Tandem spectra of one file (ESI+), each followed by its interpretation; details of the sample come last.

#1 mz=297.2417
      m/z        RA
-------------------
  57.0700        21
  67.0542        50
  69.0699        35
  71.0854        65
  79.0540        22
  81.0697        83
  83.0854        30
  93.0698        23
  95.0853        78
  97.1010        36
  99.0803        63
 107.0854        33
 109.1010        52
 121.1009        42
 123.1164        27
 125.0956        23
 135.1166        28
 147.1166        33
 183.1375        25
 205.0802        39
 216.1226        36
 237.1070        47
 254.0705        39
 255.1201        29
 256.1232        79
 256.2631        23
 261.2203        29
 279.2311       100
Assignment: Peaks explained: 279.2311 C18H31O2+, 95.0853 C7H11+, 81.0697 C6H9+, 71.0854 C5H11+. Composition C18H33O3+; not identified further. Confidence 1.00. Retention time: 154 s.

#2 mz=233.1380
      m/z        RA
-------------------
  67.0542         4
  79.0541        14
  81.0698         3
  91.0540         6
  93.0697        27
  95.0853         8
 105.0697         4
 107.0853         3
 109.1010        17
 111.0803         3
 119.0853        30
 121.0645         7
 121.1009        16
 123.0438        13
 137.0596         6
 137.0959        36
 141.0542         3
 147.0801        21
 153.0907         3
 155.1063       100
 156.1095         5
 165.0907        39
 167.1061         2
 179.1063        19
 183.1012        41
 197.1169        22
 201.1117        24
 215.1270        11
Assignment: Composition C11H21O5+; not identified further. Confidence 1.00. Retention time: 154 s.

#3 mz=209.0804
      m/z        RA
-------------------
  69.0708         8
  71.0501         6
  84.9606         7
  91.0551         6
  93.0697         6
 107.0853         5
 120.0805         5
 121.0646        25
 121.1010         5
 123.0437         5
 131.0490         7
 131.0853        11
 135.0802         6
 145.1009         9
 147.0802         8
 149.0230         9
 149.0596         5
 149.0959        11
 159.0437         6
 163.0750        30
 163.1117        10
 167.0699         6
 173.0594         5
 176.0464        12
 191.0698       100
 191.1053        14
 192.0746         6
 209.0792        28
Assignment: Likely formula C11H12O4 ([M+H]+, ion C11H13O4+). Confidence 0.95. Retention time: 154 s.

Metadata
Organism or sample type: Alternaria
Mass spectrometer: Q Exactive
Sample metadata: material: fungal culture extract; time: 3 weeks; method: C18 reverse phase, positive ESI, Q Exactive; extract: ethyl acetate
Data set: Chemical and Genetic Fungal Diversity
